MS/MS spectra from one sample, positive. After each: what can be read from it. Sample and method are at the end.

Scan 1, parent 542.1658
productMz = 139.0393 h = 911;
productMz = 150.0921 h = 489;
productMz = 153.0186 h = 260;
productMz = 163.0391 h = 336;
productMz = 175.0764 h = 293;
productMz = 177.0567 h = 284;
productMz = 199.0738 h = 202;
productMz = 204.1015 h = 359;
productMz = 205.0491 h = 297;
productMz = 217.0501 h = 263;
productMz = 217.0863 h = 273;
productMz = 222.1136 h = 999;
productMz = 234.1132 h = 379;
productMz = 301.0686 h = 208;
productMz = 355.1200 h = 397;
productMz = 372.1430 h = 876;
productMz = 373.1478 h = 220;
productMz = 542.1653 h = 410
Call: Ion C27H28NO11+, likely [M+H]+ of C27H27NO11; structure open. Estimated probability 0.96. Retention time: 206 s.
Peak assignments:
- 139.0393 C7H7O3+
- 150.0921 C9H12NO+
- 153.0186 C7H5O4+
- 163.0391 C9H7O3+
- 175.0764 C11H11O2+
- 204.1015 C12H14NO2+
- 217.0501 C12H9O4+
- 217.0863 C13H13O3+
- 222.1136 C12H16NO3+
- 234.1132 C13H16NO3+
- 355.1200 C20H19O6+
- 542.1653 C27H28NO11+ (precursor)
Candidates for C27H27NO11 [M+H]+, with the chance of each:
- O=C(OC1Cc2c(O)cc(O)c(C3CCCCN3)c2OC1c1cc(O)c(O)c(O)c1)c1cc(O)c(O)c(O)c1 (in silico) (0.13)
- O=C(OC1Cc2c(cc(O)c(C3CCCCN3)c2O)OC1c1cc(O)c(O)c(O)c1)c1cc(O)c(O)c(O)c1 (in silico) (0.04)
- none of these (0.83)

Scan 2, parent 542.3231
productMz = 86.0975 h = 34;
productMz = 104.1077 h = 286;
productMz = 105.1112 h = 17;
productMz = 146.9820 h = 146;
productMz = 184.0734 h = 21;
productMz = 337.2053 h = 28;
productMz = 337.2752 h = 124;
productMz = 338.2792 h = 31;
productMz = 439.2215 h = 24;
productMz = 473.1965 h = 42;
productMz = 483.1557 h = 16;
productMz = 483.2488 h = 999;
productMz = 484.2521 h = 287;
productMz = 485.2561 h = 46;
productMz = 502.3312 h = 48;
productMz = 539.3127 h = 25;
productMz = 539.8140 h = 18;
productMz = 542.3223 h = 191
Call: Ion C26H50NNaO7P+, likely [M+Na]+ of C26H50NO7P; structure open. Estimated probability 0.99. Retention time: 409 s.
Peak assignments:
- 104.1077 C5H14NO+
- 146.9820 C2H5NaO4P+
- 337.2752 C21H37O3+
- 483.2488 C23H41NaO7P+ loss of C3H9N
- 502.3312 C26H49NO6P+ loss of HNaO
- 542.3223 C26H50NNaO7P+ (precursor)

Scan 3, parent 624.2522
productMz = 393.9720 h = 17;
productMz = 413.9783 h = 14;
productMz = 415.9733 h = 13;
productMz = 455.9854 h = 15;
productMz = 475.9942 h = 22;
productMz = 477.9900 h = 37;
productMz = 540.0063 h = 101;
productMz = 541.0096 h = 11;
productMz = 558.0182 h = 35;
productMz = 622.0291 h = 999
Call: Unassigned. Retention time: 468 s.

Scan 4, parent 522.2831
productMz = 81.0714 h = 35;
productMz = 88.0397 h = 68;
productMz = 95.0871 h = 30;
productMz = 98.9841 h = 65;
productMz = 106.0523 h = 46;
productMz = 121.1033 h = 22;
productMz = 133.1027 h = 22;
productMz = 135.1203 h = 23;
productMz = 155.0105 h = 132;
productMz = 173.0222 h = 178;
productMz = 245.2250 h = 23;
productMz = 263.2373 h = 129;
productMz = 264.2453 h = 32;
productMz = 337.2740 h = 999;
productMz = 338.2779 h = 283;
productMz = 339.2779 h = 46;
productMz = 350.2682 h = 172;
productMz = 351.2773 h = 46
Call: Composition C24H45NO9P+; not identified further. Likely class: Glycerophospholipids. Estimated probability 1.00. Retention time: 401 s.
Peak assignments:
- 88.0397 C3H6NO2+
- 98.9841 H4O4P+
- 155.0105 C3H8O5P+
- 173.0222 C3H10O6P+
- 263.2373 C18H31O+
- 337.2740 C21H37O3+

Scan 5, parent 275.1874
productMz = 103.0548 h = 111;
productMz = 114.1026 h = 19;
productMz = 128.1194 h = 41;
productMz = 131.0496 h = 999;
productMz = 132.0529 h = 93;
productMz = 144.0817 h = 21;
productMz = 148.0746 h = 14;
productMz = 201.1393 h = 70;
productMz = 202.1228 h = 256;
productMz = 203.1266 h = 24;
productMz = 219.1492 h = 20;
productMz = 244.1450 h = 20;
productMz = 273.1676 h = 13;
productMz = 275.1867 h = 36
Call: Ion C15H23N4O+, likely [M+H]+ of C15H22N4O; structure open. Estimated probability 0.90. Retention time: 230 s.
Peak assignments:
- 103.0548 C8H7+
- 128.1194 C6H14N3+
- 131.0496 C9H7O+
- 201.1393 C13H17N2+ loss of C2H6N2O
- 202.1228 C13H16NO+ loss of C2H7N3
- 275.1867 C15H23N4O+ (precursor)
Candidates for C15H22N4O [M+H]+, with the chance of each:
- CNC(=N)NCCCCNC(=O)C=Cc1ccccc1 (in silico) (0.19)
- none of these (0.81)

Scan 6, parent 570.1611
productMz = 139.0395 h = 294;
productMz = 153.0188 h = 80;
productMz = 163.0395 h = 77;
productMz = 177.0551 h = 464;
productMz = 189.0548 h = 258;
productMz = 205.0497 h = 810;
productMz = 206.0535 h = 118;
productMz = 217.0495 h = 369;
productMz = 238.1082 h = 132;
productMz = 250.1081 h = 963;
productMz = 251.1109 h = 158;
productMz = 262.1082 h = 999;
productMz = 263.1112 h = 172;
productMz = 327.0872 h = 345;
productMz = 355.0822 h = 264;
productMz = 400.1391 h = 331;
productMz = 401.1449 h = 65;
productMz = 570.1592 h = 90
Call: Level 2: Purines V-VIII gallate | C28H27NO12 | [M+H]+ | O=C1CCC(c2c(O)cc(O)c3c2OC(c2cc(O)c(O)c(O)c2)C(OC(=O)c2cc(O)c(O)c(O)c2)C3)N1CC. Retention time: 228 s.
Peak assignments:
- 139.0395 C7H7O3+
- 153.0188 C7H5O4+
- 163.0395 C9H7O3+
- 177.0551 C10H9O3+
- 189.0548 C11H9O3+
- 205.0497 C11H9O4+
- 217.0495 C12H9O4+
- 238.1082 C12H16NO4+
- 250.1081 C13H16NO4+
- 262.1082 C14H16NO4+
- 327.0872 C18H15O6+
- 355.0822 C19H15O7+
- 400.1391 C21H22NO7+
- 570.1592 C28H28NO12+ (precursor)

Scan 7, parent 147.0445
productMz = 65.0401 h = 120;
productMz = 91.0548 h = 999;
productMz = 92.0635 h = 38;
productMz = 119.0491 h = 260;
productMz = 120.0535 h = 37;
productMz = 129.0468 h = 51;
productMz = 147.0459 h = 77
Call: Composition C9H7O2+; not identified further. Estimated probability 1.00. Retention time: 189 s.
Peak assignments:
- 91.0548 C7H7+ loss of C2O2
- 119.0491 C8H7O+ loss of CO
- 147.0459 C9H7O2+ (precursor)

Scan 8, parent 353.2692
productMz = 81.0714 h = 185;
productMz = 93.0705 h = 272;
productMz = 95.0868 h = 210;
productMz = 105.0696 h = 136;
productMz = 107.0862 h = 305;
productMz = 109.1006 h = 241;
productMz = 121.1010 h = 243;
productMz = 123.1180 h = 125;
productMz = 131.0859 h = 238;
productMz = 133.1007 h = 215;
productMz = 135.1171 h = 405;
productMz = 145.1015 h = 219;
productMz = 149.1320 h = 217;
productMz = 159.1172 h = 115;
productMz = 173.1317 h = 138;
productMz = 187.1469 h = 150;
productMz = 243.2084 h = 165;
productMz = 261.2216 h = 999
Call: Composition C21H37O4+; not identified further. Estimated probability 1.00. Retention time: 386 s.
Peak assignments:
- 93.0705 C7H9+
- 95.0868 C7H11+
- 105.0696 C8H9+
- 107.0862 C8H11+
- 109.1006 C8H13+
- 121.1010 C9H13+
- 123.1180 C9H15+
- 131.0859 C10H11+
- 133.1007 C10H13+
- 135.1171 C10H15+
- 145.1015 C11H13+
- 149.1320 C11H17+
- 159.1172 C12H15+
- 261.2216 C18H29O+ loss of C3H8O3

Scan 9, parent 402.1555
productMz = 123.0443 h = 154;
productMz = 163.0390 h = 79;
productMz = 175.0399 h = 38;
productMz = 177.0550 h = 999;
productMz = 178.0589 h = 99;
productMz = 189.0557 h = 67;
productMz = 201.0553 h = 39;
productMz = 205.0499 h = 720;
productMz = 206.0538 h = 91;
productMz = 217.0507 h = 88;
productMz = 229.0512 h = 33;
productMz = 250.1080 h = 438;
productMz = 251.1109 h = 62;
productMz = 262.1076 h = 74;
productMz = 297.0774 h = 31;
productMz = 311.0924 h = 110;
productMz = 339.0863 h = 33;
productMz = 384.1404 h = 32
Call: [M+H]+, C21H23NO7, CCN1C(=O)CCC1c1c(O)cc(O)c2c1OC(c1ccc(O)c(O)c1)C(O)C2, Puerins I-IV [level 2] No standard was run, so an isomer is possible. Retention time: 218 s.
Peak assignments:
- 123.0443 C7H7O2+
- 163.0390 C9H7O3+
- 175.0399 C10H7O3+
- 177.0550 C10H9O3+
- 189.0557 C11H9O3+
- 205.0499 C11H9O4+
- 250.1080 C13H16NO4+
- 262.1076 C14H16NO4+
- 311.0924 C18H15O5+ loss of C3H9NO2

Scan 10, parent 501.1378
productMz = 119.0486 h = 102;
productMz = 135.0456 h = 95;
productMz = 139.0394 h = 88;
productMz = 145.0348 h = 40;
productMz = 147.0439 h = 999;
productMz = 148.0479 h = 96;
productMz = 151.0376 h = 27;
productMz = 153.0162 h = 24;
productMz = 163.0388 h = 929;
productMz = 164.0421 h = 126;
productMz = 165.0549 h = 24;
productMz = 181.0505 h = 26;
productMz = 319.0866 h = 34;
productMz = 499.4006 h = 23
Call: Ion C25H25O11+, likely [M+H]+ of C25H24O11; structure open. Estimated probability 0.99. Retention time: 255 s.
Peak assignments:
- 119.0486 C8H7O+
- 139.0394 C7H7O3+
- 147.0439 C9H7O2+
- 163.0388 C9H7O3+
Candidates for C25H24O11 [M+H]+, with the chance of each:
- O=C(C=Cc1ccc(O)c(O)c1)OC1CC(O)(C(=O)O)CC(O)C1OC(=O)C=Cc1ccc(O)cc1 (0.06)
- O=C(C=Cc1cccc(O)c1)OC1CC(O)(C(=O)O)CC(O)C1OC(=O)C=Cc1ccc(O)c(O)c1 (0.06)
- none of these (0.88)

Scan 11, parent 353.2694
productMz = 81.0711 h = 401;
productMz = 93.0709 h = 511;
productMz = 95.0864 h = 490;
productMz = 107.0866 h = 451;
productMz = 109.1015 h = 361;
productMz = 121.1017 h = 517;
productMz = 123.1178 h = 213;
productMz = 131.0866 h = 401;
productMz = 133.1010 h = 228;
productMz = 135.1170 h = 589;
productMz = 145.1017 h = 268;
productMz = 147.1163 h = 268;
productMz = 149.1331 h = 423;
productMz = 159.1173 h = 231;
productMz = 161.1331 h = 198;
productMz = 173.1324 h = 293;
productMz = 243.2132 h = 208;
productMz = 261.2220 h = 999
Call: Composition C21H37O4+; not identified further. Estimated probability 1.00. Retention time: 413 s.
Peak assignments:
- 93.0709 C7H9+
- 95.0864 C7H11+
- 107.0866 C8H11+
- 109.1015 C8H13+
- 121.1017 C9H13+
- 123.1178 C9H15+
- 131.0866 C10H11+
- 133.1010 C10H13+
- 135.1170 C10H15+
- 145.1017 C11H13+
- 147.1163 C11H15+
- 149.1331 C11H17+
- 159.1173 C12H15+
- 161.1331 C12H17+
- 173.1324 C13H17+
- 261.2220 C18H29O+ loss of C3H8O3

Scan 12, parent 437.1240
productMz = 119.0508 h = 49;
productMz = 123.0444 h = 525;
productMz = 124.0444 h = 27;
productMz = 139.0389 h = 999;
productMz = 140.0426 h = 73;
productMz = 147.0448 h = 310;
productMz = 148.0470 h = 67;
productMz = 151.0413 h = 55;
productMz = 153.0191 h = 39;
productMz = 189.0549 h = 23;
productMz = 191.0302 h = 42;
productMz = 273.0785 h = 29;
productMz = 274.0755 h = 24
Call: Ion C24H21O8+, likely [M+H]+ of C24H20O8; structure open. Estimated probability 0.99. Retention time: 271 s.
Peak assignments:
- 123.0444 C7H7O2+
- 139.0389 C7H7O3+
- 147.0448 C9H7O2+
Candidates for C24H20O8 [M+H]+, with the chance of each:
- O=C(C=Cc1ccc(O)cc1)OC1Cc2c(O)cc(O)cc2OC1c1ccc(O)c(O)c1 (in silico) (0.20)
- none of these (0.80)

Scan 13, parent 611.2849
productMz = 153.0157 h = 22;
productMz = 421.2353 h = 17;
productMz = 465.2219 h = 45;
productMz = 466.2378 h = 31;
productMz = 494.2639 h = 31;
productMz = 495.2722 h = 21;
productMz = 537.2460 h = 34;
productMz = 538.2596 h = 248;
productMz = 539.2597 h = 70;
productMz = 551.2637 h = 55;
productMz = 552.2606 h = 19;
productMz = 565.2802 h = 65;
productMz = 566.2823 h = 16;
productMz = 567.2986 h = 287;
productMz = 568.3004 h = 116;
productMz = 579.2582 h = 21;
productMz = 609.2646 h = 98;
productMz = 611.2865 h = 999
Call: Ion C35H39N4O6+, likely [M+H]+ of C35H38N4O6; structure open. Likely class: Tetrapyrroles and derivatives. Estimated probability 0.94. Retention time: 436 s.
Peak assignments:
- 465.2219 C33H27N3+•
- 538.2596 C34H36NO5+ loss of CH3N3O
- 567.2986 C34H39N4O4+ loss of CO2
- 611.2865 C35H39N4O6+ (precursor)

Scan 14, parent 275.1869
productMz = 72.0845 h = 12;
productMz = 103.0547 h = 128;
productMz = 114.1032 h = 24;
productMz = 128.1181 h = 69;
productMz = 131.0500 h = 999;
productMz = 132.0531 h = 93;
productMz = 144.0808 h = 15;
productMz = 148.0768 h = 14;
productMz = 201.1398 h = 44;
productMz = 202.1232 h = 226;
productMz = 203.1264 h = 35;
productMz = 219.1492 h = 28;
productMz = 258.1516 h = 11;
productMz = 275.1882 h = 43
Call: Ion C15H23N4O+, likely [M+H]+ of C15H22N4O; structure open. Estimated probability 0.96. Retention time: 200 s.
Peak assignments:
- 103.0547 C8H7+
- 128.1181 C6H14N3+
- 131.0500 C9H7O+
- 201.1398 C13H17N2+ loss of C2H6N2O
- 202.1232 C13H16NO+ loss of C2H7N3
- 275.1882 C15H23N4O+ (precursor)
Candidates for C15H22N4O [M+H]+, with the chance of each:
- CNC(=N)NCCCCNC(=O)C=Cc1ccccc1 (in silico) (0.18)
- none of these (0.82)

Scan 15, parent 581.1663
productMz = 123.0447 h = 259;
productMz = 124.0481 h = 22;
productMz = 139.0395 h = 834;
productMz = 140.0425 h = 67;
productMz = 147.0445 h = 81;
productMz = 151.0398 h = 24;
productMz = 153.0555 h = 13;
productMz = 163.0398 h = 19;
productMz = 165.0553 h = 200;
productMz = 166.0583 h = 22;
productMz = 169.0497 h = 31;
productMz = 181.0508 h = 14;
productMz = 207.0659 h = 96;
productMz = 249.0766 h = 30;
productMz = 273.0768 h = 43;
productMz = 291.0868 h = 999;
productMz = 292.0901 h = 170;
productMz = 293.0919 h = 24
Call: Composition C30H29O12+; not identified further. Estimated probability 1.00. Retention time: 186 s.
Peak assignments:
- 123.0447 C7H7O2+
- 139.0395 C7H7O3+
- 147.0445 C9H7O2+
- 165.0553 C9H9O3+
- 207.0659 C11H11O4+
- 273.0768 C15H13O5+
- 291.0868 C15H15O6+

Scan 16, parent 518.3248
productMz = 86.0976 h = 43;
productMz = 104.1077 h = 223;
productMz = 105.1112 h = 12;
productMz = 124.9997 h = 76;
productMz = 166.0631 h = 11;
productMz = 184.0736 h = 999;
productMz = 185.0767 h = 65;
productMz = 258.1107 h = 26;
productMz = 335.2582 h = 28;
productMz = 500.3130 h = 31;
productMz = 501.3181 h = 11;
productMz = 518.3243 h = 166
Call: [M+H]+ of LPC 18:3, C26H48NO7P (rule-based lipid annotation). The chain is known only by its carbons and double bonds. Retention time: 392 s.
Peak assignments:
- 86.0976 C5H12N+
- 104.1077 C5H14NO+
- 124.9997 C2H6O4P+
- 184.0736 C5H15NO4P+
- 518.3243 C26H49NO7P+ (precursor)

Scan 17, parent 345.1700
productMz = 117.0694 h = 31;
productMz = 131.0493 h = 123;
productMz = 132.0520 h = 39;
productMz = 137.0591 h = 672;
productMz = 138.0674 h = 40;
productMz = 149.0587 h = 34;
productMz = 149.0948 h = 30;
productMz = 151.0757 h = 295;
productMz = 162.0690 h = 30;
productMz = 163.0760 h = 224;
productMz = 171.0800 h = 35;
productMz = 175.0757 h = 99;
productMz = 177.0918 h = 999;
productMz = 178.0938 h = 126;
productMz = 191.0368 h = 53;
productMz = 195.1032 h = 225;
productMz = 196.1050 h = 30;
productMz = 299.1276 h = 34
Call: Ion C20H25O5+, likely [M+H]+ of C20H24O5; structure open. Estimated probability 0.92. Retention time: 244 s.
Peak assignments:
- 131.0493 C9H7O+
- 137.0591 C8H9O2+
- 151.0757 C9H11O2+
- 163.0760 C10H11O2+
- 175.0757 C11H11O2+
- 177.0918 C11H13O2+

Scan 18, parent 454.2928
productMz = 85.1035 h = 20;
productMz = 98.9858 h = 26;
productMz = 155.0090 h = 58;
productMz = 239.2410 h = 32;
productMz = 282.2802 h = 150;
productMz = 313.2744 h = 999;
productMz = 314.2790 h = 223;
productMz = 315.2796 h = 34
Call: Lipid: LPE 16:0 (C21H44NO7P, [M+H]+). Retention time: 419 s.
Peak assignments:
- 282.2802 C18H36NO+
- 313.2744 C19H37O3+

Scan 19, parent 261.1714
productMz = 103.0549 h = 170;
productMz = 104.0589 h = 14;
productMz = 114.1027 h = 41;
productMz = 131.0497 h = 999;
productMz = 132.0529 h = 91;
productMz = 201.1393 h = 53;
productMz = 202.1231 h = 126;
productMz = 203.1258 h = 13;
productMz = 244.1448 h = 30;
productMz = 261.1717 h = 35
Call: Ion C14H21N4O+, likely [M+H]+ of C14H20N4O; structure open. Estimated probability 0.98. Retention time: 221 s.
Peak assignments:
- 103.0549 C8H7+
- 114.1027 C5H12N3+
- 131.0497 C9H7O+
- 201.1393 C13H17N2+ loss of CH4N2O
- 202.1231 C13H16NO+ loss of CH5N3
- 261.1717 C14H21N4O+ (precursor)
Candidates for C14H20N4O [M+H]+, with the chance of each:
- N-[4-(diaminomethylideneamino)butyl]-3-phenylprop-2-enamide, N=C(N)NCCCCNC(=O)C=Cc1ccccc1 (in silico) (0.23)
- none of these (0.77)

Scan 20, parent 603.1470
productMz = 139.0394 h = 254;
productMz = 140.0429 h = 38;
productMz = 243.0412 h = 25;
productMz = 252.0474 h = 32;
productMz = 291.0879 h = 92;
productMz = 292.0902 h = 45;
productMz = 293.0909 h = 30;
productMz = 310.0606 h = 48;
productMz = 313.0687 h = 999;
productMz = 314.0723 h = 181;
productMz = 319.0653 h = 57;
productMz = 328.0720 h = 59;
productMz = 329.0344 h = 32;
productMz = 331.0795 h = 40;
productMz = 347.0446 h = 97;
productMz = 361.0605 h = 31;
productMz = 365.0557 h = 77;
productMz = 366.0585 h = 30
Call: Composition C30H28NaO12+; not identified further. Estimated probability 0.98. Retention time: 187 s.
Peak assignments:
- 139.0394 C7H7O3+
- 291.0879 C15H15O6+
- 313.0687 C15H14NaO6+
- 319.0653 C10H16NaO10+
- 331.0795 C15H16NaO7+

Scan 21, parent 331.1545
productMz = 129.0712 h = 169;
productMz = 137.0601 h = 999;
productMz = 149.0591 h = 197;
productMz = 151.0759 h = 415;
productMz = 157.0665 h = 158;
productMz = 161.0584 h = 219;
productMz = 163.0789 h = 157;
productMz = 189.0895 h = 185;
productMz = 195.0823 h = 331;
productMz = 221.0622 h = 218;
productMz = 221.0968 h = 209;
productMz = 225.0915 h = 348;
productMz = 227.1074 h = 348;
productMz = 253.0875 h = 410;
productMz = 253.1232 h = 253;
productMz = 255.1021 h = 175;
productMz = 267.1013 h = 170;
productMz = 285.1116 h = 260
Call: Ion C19H23O5+, likely [M+H]+ of C19H22O5; structure open. Estimated probability 0.98. Retention time: 243 s.
Peak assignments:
- 129.0712 C10H9+
- 137.0601 C8H9O2+
- 151.0759 C9H11O2+
- 221.0968 C16H13O+
- 225.0915 C15H13O2+
- 227.1074 C15H15O2+
- 253.0875 C16H13O3+ loss of C3H10O2
- 253.1232 C17H17O2+ loss of C2H6O3
- 255.1021 C16H15O3+ loss of C3H8O2
- 267.1013 C17H15O3+ loss of C2H8O2

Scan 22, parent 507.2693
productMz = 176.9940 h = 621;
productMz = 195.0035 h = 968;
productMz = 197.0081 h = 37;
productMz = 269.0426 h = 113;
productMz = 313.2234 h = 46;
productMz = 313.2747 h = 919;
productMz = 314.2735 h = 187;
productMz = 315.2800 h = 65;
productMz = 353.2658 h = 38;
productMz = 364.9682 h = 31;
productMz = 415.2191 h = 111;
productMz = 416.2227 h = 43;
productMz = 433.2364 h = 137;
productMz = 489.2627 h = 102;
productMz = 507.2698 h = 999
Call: [M+Na]+ of LPG 16:0, C22H45O9P. Estimated probability 0.91. Retention time: 427 s.
Peak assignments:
- 195.0035 C3H9NaO6P+
- 313.2747 C19H37O3+
- 433.2364 C21H38O7P+ loss of CH7NaO2
- 507.2698 C22H45NaO9P+ (precursor)

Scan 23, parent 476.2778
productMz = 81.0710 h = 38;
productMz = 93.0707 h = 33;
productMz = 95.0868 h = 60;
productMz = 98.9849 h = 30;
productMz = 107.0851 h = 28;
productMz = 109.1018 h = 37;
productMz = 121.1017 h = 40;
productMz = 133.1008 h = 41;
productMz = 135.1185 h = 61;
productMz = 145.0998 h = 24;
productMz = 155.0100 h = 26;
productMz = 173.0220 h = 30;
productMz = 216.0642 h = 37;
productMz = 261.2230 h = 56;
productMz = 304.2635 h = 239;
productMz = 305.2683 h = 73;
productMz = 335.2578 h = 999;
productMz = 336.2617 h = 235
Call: Level 3: LPE 18:3 | C23H42NO7P | [M+H]+. Retention time: 389 s.
Peak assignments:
- 121.1017 C9H13+
- 133.1008 C10H13+
- 261.2230 C18H29O+
- 304.2635 C20H34NO+
- 335.2578 C21H35O3+

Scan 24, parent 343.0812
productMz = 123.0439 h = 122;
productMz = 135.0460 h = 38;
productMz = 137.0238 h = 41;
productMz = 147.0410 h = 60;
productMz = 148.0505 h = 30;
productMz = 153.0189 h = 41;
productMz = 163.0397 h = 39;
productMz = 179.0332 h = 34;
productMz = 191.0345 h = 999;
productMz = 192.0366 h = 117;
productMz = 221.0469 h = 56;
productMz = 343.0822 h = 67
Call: Ion C18H15O7+, likely [M+H]+ of C18H14O7; structure open. Likely class: Flavonoids. Estimated probability 1.00. Retention time: 247 s.
Peak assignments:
- 123.0439 C7H7O2+
- 137.0238 C7H5O3+
- 153.0189 C7H5O4+
- 191.0345 C10H7O4+
- 343.0822 C18H15O7+ (precursor)
Candidates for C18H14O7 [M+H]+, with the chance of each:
- O=c1ccc2c(O)cc3c(c2o1)CC(O)C(c1ccc(O)c(O)c1)O3 (0.14)
- Phyllocoumarin, O=c1ccc2c3c(c(O)cc2o1)CC(O)C(c1ccc(O)c(O)c1)O3 (0.10)
- none of these (0.76)

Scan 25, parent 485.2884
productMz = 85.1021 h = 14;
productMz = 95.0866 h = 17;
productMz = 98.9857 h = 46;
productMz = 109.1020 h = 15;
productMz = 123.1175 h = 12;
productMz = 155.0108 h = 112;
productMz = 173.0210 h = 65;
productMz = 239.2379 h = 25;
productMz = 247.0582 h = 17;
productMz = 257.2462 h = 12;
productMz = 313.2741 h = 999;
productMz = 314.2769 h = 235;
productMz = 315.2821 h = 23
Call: Lipid LPG 16:0 (C22H45O9P, [M+H]+), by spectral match. Retention time: 426 s.
Peak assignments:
- 109.1020 C8H13+
- 155.0108 C3H8O5P+
- 173.0210 C3H10O6P+
- 239.2379 C16H31O+
- 247.0582 C6H16O8P+
- 313.2741 C19H37O3+

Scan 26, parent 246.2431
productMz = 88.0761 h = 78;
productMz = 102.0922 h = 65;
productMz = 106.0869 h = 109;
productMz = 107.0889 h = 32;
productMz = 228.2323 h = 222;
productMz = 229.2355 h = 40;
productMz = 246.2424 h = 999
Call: Composition C14H32NO2+; not identified further. Estimated probability 1.00. Retention time: 304 s.
Peak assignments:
- 228.2323 C14H30NO+ loss of H2O
- 246.2424 C14H32NO2+ (precursor)

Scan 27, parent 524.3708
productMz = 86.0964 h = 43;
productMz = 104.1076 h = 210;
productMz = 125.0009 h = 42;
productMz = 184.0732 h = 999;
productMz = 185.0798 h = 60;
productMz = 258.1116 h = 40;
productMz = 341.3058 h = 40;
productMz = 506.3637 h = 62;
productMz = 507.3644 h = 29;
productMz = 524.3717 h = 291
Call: lysophosphatidylcholine; LPC 18:0; C26H54NO7P; [M+H]+. Retention time: 459 s.
Peak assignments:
- 86.0964 C5H12N+
- 104.1076 C5H14NO+
- 125.0009 C2H6O4P+
- 184.0732 C5H15NO4P+
- 258.1116 C8H21NO6P+
- 506.3637 C26H53NO6P+ loss of H2O
- 524.3717 C26H55NO7P+ (precursor)

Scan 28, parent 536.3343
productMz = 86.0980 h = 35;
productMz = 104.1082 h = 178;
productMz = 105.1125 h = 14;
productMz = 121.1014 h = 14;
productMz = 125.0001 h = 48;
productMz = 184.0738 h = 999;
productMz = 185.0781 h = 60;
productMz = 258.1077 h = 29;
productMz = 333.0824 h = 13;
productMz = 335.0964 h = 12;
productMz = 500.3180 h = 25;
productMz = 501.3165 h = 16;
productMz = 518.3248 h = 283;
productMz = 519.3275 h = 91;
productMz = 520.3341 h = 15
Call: Not annotated. Retention time: 347 s.

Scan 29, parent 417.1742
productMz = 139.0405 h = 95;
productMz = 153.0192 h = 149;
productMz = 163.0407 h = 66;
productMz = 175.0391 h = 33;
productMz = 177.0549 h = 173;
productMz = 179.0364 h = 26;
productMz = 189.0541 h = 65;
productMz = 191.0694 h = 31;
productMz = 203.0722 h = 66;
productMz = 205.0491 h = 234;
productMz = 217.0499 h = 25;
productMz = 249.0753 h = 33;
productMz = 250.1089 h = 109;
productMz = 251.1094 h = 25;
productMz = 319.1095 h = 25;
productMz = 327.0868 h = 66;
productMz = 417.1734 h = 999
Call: Unknown. Retention time: 214 s.

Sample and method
Source given for the study: food fermentation metagenome
MS platform: maXis
Sample metadata: food item: dragon pearl jasmine; method: C18 RP-UHPLC, positive mode, maXis Impact; material: Green tea; extract: ethanol
Project: GFOP - Food - Plate6 chocolate tea egg
